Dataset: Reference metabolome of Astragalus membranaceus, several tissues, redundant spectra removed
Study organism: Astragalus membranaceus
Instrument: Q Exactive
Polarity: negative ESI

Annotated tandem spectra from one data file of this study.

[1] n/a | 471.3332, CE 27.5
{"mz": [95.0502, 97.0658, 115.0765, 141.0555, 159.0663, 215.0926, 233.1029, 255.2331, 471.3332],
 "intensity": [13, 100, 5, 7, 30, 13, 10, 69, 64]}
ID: Ion formula C26H47O7-; adduct and structure open. Confidence 0.99.
Assigned peaks: 471.3332 C26H47O7- (precursor) | 255.2331 C16H31O2- | 233.1029 C10H17O6- | 215.0926 C10H15O5- | 159.0663 C7H11O4- | 141.0555 C7H9O3- | 115.0765 C6H11O2- | 97.0658 C6H9O- | 95.0502 C6H7O-

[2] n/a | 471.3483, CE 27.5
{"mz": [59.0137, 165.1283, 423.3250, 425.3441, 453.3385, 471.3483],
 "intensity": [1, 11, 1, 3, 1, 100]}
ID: Ion formula C30H47O4-; adduct and structure open. Confidence 1.00.
Assigned peaks: 471.3483 C30H47O4- (precursor) | 453.3385 C30H45O3- | 425.3441 C29H45O2- | 165.1283 C11H17O- | 59.0137 C2H3O2-

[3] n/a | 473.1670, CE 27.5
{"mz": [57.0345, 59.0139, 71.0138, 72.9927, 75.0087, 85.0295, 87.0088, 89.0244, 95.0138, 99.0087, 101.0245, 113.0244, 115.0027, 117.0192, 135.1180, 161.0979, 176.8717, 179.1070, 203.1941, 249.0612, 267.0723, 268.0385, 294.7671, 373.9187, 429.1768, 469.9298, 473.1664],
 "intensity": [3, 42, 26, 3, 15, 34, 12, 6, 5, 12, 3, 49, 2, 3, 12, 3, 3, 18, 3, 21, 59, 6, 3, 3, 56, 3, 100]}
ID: Ion formula C21H29O12-; adduct and structure open. Confidence 1.00.
Assigned peaks: 473.1664 C21H29O12- (precursor) | 429.1768 C20H29O10- | 267.0723 C9H15O9- | 249.0612 C9H13O8- | 161.0979 C11H13O- | 135.1180 C10H15- | 117.0192 C4H5O4- | 113.0244 C5H5O3- | 101.0245 C4H5O3- | 99.0087 C4H3O3- | 95.0138 C5H3O2- | 89.0244 C3H5O3- | 87.0088 C3H3O3- | 85.0295 C4H5O2- | 75.0087 C2H3O3- | 72.9927 C2HO3- | 71.0138 C3H3O2- | 59.0139 C2H3O2- | 57.0345 C3H5O-

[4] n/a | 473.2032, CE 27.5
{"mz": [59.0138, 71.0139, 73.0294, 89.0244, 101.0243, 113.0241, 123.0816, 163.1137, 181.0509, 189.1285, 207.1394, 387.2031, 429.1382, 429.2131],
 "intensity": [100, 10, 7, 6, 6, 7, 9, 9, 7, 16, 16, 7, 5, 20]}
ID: Ion formula C22H33O11-; adduct and structure open. Confidence 0.99.
Assigned peaks: 429.2131 C21H33O9- | 387.2031 C19H31O8- | 207.1394 C13H19O2- | 189.1285 C13H17O- | 181.0509 C9H9O4- | 163.1137 C11H15O- | 123.0816 C8H11O- | 113.0241 C5H5O3- | 101.0243 C4H5O3- | 89.0244 C3H5O3- | 73.0294 C3H5O2- | 71.0139 C3H3O2- | 59.0138 C2H3O2-

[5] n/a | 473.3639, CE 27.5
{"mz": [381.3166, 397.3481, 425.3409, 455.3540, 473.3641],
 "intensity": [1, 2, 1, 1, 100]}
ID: Ion formula C30H49O4-; adduct and structure open. Confidence 1.00.
Assigned peaks: 473.3641 C30H49O4- (precursor) | 455.3540 C30H47O3- | 397.3481 C28H45O- | 381.3166 C27H41O-

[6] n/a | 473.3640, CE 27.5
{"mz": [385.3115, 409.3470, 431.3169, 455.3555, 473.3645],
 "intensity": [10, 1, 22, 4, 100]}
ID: Ion formula C30H49O4-; adduct and structure open. Confidence 0.99.
Assigned peaks: 473.3645 C30H49O4- (precursor) | 455.3555 C30H47O3- | 431.3169 C27H43O4- | 409.3470 C29H45O- | 385.3115 C26H41O2-

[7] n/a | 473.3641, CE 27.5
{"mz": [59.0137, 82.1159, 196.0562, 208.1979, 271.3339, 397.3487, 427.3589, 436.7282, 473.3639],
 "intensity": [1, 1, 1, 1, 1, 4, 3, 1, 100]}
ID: Ion formula C30H49O4-; adduct and structure open. Confidence 0.93.
Assigned peaks: 473.3639 C30H49O4- (precursor) | 427.3589 C29H47O2- | 397.3487 C28H45O- | 59.0137 C2H3O2-

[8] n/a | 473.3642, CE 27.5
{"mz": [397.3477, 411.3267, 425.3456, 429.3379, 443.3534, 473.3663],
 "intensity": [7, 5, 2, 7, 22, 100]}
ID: Ion formula C30H49O4-; adduct and structure open. Confidence 0.97.
Assigned peaks: 473.3663 C30H49O4- (precursor) | 443.3534 C29H47O3- | 429.3379 C28H45O3- | 411.3267 C28H43O2- | 397.3477 C28H45O-
